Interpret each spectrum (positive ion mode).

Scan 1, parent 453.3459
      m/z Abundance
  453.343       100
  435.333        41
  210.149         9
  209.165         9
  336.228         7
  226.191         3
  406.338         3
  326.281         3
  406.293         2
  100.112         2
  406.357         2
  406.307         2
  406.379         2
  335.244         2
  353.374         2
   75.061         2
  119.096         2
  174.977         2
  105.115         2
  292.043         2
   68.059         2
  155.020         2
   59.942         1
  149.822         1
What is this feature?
Ion C24H45N4O4+, likely [M+H]+ of C24H44N4O4; structure open. (p = 0.91). Observed at 0.0 min.
Annotated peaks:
- 100.112 = C6H14N+
- 209.165 = C12H21N2O+
- 210.149 = C12H20NO2+
- 226.191 = C12H24N3O+
- 326.281 = C18H36N3O2+ loss of C6H9NO2
- 335.244 = C18H31N4O2+ loss of C6H14O2
- 336.228 = C18H30N3O3+ loss of C6H15NO
- 406.307 = C23H40N3O3+ loss of CH5NO
- 435.333 = C24H43N4O3+ loss of H2O
- 453.343 = C24H45N4O4+ (precursor)
Chance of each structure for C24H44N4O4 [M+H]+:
- 45% O=C1CCCCC(=O)NCCCCCCNC(=O)CCCCC(=O)NCCCCCCN1
- 55% something else

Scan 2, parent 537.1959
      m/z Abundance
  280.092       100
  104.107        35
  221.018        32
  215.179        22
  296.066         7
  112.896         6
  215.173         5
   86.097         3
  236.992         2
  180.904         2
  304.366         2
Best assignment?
Ion formula C16H40N2NaO12P2+; adduct and structure open. Class: Glycerophospholipids. (p = 0.97). Observed at 0.6 min.
Annotated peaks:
- 104.107 = C5H14NO+
- 215.179 = C16H23+
- 280.092 = C8H20NNaO6P+
- 296.066 = C6H20NO8P2+

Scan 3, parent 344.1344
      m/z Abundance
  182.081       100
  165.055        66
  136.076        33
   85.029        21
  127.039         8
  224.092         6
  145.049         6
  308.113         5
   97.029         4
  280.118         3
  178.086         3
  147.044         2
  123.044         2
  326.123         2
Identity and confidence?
Ion C15H22NO8+, likely [M+H]+ of C15H21NO8; structure open. (p = 0.97). Observed at 0.6 min.
Annotated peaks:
- 85.029 = C4H5O2+
- 127.039 = C6H7O3+
- 136.076 = C8H10NO+
- 145.049 = C6H9O4+ loss of C9H13NO4
- 165.055 = C9H9O3+ loss of C6H13NO5
- 182.081 = C9H12NO3+ loss of C6H10O5
- 224.092 = C11H14NO4+ loss of C4H8O4
- 308.113 = C15H18NO6+ loss of 2 H2O
Chance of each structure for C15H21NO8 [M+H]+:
- 27% beta-Glucopyranosyl-O-tyrosine, NC(Cc1ccc(OC2OC(CO)C(O)C(O)C2O)cc1)C(=O)O
- 24% O=C(O)C(Cc1ccc(O)cc1)NC1OC(CO)C(O)C(O)C1O
- 49% something else

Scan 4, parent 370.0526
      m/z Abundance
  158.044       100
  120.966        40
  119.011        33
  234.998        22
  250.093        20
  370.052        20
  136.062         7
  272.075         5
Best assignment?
C10H14N5O7P, seen as [M+Na]+. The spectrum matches adenosine 5'-monophosphate, Nc1ncnc2c1ncn2C1OC(COP(=O)(O)O)C(O)C1O (MSI level 2). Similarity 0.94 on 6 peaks. Observed at 0.7 min.
Annotated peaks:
- 119.011 = C5H4NaO2+
- 136.062 = C5H6N5+ protonated adenine
- 158.044 = C5H5N5Na+
- 370.052 = C10H14N5NaO7P+ (precursor)

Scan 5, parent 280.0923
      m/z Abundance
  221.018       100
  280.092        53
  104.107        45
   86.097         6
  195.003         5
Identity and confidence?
C8H20NO6P, seen as [M+Na]+; assigned to Glycero-3-phosphocholine, C[N+](C)(C)CCOP(=O)([O-])OCC(O)CO. (p = 0.98). Observed at 0.7 min.
Annotated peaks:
- 86.097 = C5H12N+ loss of C3H8NaO6P
- 104.107 = C5H14NO+ choline
- 195.003 = C3H9NaO6P+ loss of C5H11N
- 221.018 = C5H11NaO6P+ (piece *CCOP(=O)([O-])OCC(O)CO)
- 280.092 = C8H20NNaO6P+ (precursor)
Chance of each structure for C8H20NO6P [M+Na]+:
- 98% Glycero-3-phosphocholine, C[N+](C)(C)CCOP(=O)([O-])OCC(O)CO
- 2% something else

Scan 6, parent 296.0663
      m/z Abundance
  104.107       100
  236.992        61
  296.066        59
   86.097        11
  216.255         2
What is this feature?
C8H20NO6P, seen as [M+K]+; assigned to Glycero-3-phosphocholine, C[N+](C)(C)CCOP(=O)([O-])OCC(O)CO. (p = 0.95). Observed at 0.7 min.
Annotated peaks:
- 86.097 = C5H12N+
- 104.107 = C5H14NO+ choline
- 236.992 = C5H11KO6P+ (piece *CCOP(=O)([O-])OCC(O)CO)
- 296.066 = C8H20KNO6P+ (precursor)
Chance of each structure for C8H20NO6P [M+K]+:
- 95% Glycero-3-phosphocholine, C[N+](C)(C)CCOP(=O)([O-])OCC(O)CO
- 5% something else

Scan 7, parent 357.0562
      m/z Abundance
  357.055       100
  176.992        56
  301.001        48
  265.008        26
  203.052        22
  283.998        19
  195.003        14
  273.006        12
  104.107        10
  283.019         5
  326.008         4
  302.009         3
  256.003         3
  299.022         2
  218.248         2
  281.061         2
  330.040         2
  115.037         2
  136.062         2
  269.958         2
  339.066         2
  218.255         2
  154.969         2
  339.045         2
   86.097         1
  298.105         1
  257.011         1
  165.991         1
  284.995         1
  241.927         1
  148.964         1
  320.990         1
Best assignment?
Ion C9H19NaO11P+, likely [M+Na]+ of C9H19O11P; structure open. (p = 0.99). Observed at 0.7 min.
Annotated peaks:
- 176.992 = C3H7NaO5P+ loss of C6H12O6
- 195.003 = C3H9NaO6P+ loss of C6H10O5
- 203.052 = C6H12NaO6+ loss of C3H7O5P
- 265.008 = C6H11NaO8P+ loss of C3H8O3
- 283.019 = C6H13NaO9P+ loss of C3H6O2
- 357.055 = C9H19NaO11P+ (precursor)
Chance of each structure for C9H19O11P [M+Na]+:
- 21% Glycerylphosphoinositol, O=P(O)(OCC(O)CO)OC1C(O)C(O)C(O)C(O)C1O
- 79% something else

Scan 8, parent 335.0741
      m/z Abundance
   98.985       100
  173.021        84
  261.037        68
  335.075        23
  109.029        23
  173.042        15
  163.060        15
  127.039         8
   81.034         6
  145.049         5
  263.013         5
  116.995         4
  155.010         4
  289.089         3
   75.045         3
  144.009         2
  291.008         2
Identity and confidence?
Ion C9H20O11P+, likely [M+H]+ of C9H19O11P; structure open. Class: Glycerophospholipids. (p = 0.98). Observed at 0.7 min.
Annotated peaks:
- 81.034 = C5H5O+
- 98.985 = H4O4P+
- 109.029 = C6H5O2+
- 127.039 = C6H7O3+
- 145.049 = C6H9O4+ loss of C3H11O7P
- 163.060 = C6H11O5+ loss of C3H9O6P
- 173.021 = C3H10O6P+ loss of C6H10O5
- 261.037 = C6H14O9P+ loss of C3H6O2
- 335.075 = C9H20O11P+ (precursor)
Chance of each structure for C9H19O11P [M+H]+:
- 39% Glycerylphosphoinositol, O=P(O)(OCC(O)CO)OC1C(O)C(O)C(O)C(O)C1O
- 4% O=P(O)(OCC(O)CO)OC1OC(CO)C(O)C(O)C1O
- 3% O=P(O)(OC(CO)CO)OC1C(O)C(O)C(O)C(O)C1O (in silico)
- 54% something else

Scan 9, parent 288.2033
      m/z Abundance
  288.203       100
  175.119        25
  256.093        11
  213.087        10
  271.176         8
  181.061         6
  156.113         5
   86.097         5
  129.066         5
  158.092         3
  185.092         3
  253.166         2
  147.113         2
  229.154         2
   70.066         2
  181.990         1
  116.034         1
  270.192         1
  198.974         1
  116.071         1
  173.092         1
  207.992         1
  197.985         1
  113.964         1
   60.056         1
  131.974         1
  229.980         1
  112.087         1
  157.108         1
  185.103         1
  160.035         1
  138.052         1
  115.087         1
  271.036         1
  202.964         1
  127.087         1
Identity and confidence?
Ion C12H26N5O3+, likely [M+H]+ of C12H25N5O3; structure open. (p = 0.99). Observed at 0.7 min.
Annotated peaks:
- 70.066 = C4H8N+
- 86.097 = C5H12N+
- 116.034 = C4H6NO3+ loss of C8H20N4
- 116.071 = C5H10NO2+ loss of C7H16N4O
- 129.066 = C5H9N2O2+ loss of C7H17N3O
- 147.113 = C6H15N2O2+ loss of C6H11N3O
- 156.113 = C7H14N3O+ loss of C5H12N2O2
- 158.092 = C6H12N3O2+ loss of C6H14N2O
- 173.092 = C7H13N2O3+ loss of C5H13N3
- 175.119 = C6H15N4O2+ loss of C6H11NO
- 185.092 = C8H13N2O3+ loss of C4H13N3
- 229.154 = C11H21N2O3+ loss of CH5N3
- 253.166 = C12H21N4O2+ loss of H2O + NH3
- 270.192 = C12H24N5O2+ loss of H2O
- 271.176 = C12H23N4O3+ loss of NH3
- 288.203 = C12H26N5O3+ (precursor)
Chance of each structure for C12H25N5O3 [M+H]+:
- 28% LR dipeptide, CC(C)CC(N)C(=O)NC(CCCN=C(N)N)C(=O)O
- 19% isoleucylarginine, CCC(C)C(N)C(=O)NC(CCCN=C(N)N)C(=O)O
- 53% something else

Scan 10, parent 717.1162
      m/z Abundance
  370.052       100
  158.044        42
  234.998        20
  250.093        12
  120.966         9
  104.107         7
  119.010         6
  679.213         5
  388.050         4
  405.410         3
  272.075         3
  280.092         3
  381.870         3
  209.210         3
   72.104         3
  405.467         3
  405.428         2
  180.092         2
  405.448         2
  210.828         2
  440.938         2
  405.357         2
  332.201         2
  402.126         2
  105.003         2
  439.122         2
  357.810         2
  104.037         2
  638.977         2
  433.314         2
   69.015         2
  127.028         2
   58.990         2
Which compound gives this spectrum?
Ion formula C20H28N10NaO14P2+; adduct and structure open. (p = 0.98). Observed at 0.7 min.
Annotated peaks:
- 104.107 = C5H14NO+
- 119.010 = C5H4NaO2+
- 158.044 = C5H5N5Na+

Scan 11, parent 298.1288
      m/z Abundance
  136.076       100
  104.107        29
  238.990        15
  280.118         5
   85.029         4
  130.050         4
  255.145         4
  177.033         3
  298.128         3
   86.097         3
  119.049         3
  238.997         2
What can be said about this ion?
Ion C14H20NO6+, likely [M+H]+ of C14H19NO6; structure open. (p = 0.83). Observed at 0.8 min.
Annotated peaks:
- 85.029 = C4H5O2+
- 104.107 = C5H14NO+ loss of C9H6O5
- 136.076 = C8H10NO+ loss of C6H10O5
- 280.118 = C14H18NO5+ loss of H2O
- 298.128 = C14H20NO6+ (precursor)
Chance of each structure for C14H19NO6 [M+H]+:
- 13% N-(4-acetylphenyl)-beta-d-galactopyranosylamine, CC(=O)c1ccc(NC2OC(CO)C(O)C(O)C2O)cc1
- 87% something else

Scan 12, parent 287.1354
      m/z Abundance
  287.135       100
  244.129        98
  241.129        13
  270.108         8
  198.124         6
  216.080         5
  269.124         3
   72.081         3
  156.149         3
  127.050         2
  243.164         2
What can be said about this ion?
Ion formula C11H19N4O5+; adduct and structure open. Class: Carboxylic acids and derivatives. (p = 0.94). Observed at 0.8 min.
Annotated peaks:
- 198.124 = C9H16N3O2+ loss of C2H3NO3
- 241.129 = C10H17N4O3+ loss of CH2O2
- 244.129 = C10H18N3O4+ loss of HNCO
- 270.108 = C11H16N3O5+ loss of NH3
- 287.135 = C11H19N4O5+ (precursor)

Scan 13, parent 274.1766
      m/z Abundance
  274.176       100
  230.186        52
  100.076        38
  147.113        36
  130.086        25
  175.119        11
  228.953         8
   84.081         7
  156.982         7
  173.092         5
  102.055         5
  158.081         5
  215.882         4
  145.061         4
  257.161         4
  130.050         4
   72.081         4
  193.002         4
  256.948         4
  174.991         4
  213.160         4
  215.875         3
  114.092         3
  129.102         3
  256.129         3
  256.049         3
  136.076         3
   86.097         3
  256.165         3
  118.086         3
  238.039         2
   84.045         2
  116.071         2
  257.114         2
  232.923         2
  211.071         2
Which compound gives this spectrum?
Ion formula C12H24N3O4+; adduct and structure open. Class: Carboxylic acids and derivatives. (p = 0.96). Observed at 0.9 min.
Annotated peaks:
- 72.081 = C4H10N+
- 84.045 = C4H6NO+ loss of C8H18N2O3
- 84.081 = C5H10N+ loss of C7H14N2O4
- 86.097 = C5H12N+ loss of C7H12N2O4
- 100.076 = C5H10NO+ loss of C7H14N2O3
- 102.055 = C4H8NO2+ loss of C8H16N2O2
- 114.092 = C6H12NO+ loss of C6H12N2O3
- 116.071 = C5H10NO2+ loss of C7H14N2O2
- 118.086 = C5H12NO2+ loss of C7H12N2O2
- 129.102 = C6H13N2O+ loss of C6H11NO3
- 130.050 = C5H8NO3+ loss of C7H16N2O
- 130.086 = C6H12NO2+ loss of C6H12N2O2
- 136.076 = C8H10NO+ loss of C4H14N2O3
- 145.061 = C5H9N2O3+ loss of C7H15NO
- 147.113 = C6H15N2O2+ loss of C6H9NO2
- 158.081 = C7H12NO3+ loss of C5H12N2O
- 173.092 = C7H13N2O3+ loss of C5H11NO
- 213.160 = C11H21N2O2+ loss of CH3NO2
- 230.186 = C11H24N3O2+ loss of CO2
- 256.165 = C12H22N3O3+ loss of H2O
- 274.176 = C12H24N3O4+ (precursor)

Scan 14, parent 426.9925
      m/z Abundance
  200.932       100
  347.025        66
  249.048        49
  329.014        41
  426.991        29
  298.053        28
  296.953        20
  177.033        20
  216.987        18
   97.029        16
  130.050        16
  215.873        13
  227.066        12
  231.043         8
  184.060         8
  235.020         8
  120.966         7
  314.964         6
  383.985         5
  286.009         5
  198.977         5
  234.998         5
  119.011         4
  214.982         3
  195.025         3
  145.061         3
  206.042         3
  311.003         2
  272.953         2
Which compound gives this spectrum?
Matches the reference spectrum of Uridine 5'-diphosphate. Formula C9H14N2O12P2, ion [M+Na]+, structure O=c1nc(O)ccn1C1OC(COP(=O)(O)OP(=O)(O)O)C(O)C1O. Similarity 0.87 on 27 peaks. Observed at 0.9 min.
Annotated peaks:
- 97.029 = C5H5O2+
- 119.011 = C5H4NaO2+
- 184.060 = C8H10NO4+
- 198.977 = C5H5NaO5P+
- 216.987 = C5H7NaO6P+
- 227.066 = C9H11N2O5+ (piece *CC1OC(n2ccc(O)nc2=O)C(O)C1O)
- 234.998 = C5H9NaO7P+ loss of C4H5N2O5P
- 329.014 = C9H11N2NaO8P+ loss of H3PO4
- 347.025 = C9H13N2NaO9P+ loss of HPO3
- 383.985 = C8H13NNaO11P2+ loss of HNCO
- 426.991 = C9H14N2NaO12P2+ (precursor)

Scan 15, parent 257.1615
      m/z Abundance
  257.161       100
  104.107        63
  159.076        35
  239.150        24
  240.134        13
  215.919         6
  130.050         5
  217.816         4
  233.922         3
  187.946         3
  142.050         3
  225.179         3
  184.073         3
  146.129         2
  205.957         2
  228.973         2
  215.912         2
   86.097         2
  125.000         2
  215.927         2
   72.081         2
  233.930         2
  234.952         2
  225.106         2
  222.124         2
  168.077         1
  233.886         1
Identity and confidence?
Tentative composition C11H21N4O3+. (p = 0.59). Observed at 1.2 min.
Annotated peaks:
- 104.107 = C5H14NO+ loss of C6H7N3O2
- 130.050 = C5H8NO3+ loss of C6H13N3
- 142.050 = C6H8NO3+ loss of C5H13N3
- 159.076 = C6H11N2O3+ loss of C5H10N2
- 239.150 = C11H19N4O2+ loss of H2O
- 240.134 = C11H18N3O3+ loss of NH3
- 257.161 = C11H21N4O3+ (precursor)

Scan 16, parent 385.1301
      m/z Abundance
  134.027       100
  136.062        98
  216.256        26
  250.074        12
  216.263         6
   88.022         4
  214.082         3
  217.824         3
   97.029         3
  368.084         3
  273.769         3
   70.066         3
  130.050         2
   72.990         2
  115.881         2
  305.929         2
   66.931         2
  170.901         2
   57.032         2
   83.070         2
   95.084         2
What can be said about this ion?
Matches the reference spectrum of S-adenosylhomocysteine. Formula C14H20N6O5S, ion [M+H]+, structure Nc1ncnc2c1ncn2C1OC(CSCCC(N)C(=O)O)C(O)C1O. Stereochemistry is not determined. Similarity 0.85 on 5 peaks. Observed at 1.2 min.
Annotated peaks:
- 88.022 = C3H6NS+
- 97.029 = C5H5O2+
- 134.027 = C4H8NO2S+ (piece *SCCC(N)C(=O)O)
- 136.062 = C5H6N5+ protonated adenine
- 250.074 = C9H16NO5S+ (piece *C1OC(CSCCC(N)C(=O)O)C(O)C1O)

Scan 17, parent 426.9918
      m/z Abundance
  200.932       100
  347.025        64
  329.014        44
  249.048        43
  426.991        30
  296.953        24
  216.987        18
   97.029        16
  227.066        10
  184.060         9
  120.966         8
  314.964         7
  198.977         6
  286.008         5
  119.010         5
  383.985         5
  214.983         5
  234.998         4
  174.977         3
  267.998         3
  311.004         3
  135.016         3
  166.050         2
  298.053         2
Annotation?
Putatively Uridine 5'-diphosphate (C9H14N2O12P2, [M+Na]+): O=c1nc(O)ccn1C1OC(COP(=O)(O)OP(=O)(O)O)C(O)C1O A positional isomer or stereoisomer could give the same spectrum. Observed at 1.4 min.
Annotated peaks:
- 97.029 = C5H5O2+
- 119.010 = C5H4NaO2+
- 135.016 = C4H4N2NaO2+
- 166.050 = C8H8NO3+
- 174.977 = C3H5NaO5P+
- 184.060 = C8H10NO4+
- 198.977 = C5H5NaO5P+
- 227.066 = C9H11N2O5+ (piece *CC1OC(n2ccc(O)nc2=O)C(O)C1O)
- 329.014 = C9H11N2NaO8P+ loss of H3PO4
- 347.025 = C9H13N2NaO9P+ loss of HPO3
- 383.985 = C8H13NNaO11P2+ loss of HNCO
- 426.991 = C9H14N2NaO12P2+ (precursor)

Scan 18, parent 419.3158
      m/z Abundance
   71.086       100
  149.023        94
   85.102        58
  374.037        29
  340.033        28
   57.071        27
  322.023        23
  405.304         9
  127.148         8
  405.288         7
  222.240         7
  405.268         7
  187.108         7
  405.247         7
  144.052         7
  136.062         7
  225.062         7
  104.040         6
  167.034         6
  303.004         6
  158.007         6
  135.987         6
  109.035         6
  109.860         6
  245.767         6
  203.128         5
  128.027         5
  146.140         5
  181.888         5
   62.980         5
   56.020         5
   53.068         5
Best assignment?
Ion C26H43O4+, likely [M+H]+ of C26H42O4; structure open. (p = 0.94). Observed at 1.4 min.
Annotated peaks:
- 57.071 = C4H9+
- 71.086 = C5H11+
- 85.102 = C6H13+
- 127.148 = C9H19+
- 149.023 = C8H5O3+
- 167.034 = C8H7O4+
- 203.128 = C10H19O4+
Chance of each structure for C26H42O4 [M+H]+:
- 26% Maxacalcitol, C=C1C(=CC=C2CCCC3(C)C2CCC3C(C)OCCC(C)(C)O)CC(O)CC1O
- 10% bis(4,5,5-trimethylhexyl) benzene-1,2-dicarboxylate, CC(CCCOC(=O)c1ccccc1C(=O)OCCCC(C)C(C)(C)C)C(C)(C)C
- 8% Diisononyl phthalate, CC(C)CCCCCCOC(=O)c1ccccc1C(=O)OCCCCCCC(C)C
- 4% Octyl decyl phthalate, CCCCCCCCCCOC(=O)c1ccccc1C(=O)OCCCCCCCC
- 4% bis(4,6-dimethylheptyl) benzene-1,2-dicarboxylate, CC(C)CC(C)CCCOC(=O)c1ccccc1C(=O)OCCCC(C)CC(C)C
- 48% something else

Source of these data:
Organism or sample type: Euploea core
Acquired on: Q Exactive
Study design: Untargeted metabolomics of a gut segment (midgut, MG1) from the butterfly Euploea core.
Study: Euploeacore ECMG1gutsegment untargeted mzxml
Tags: euploea core
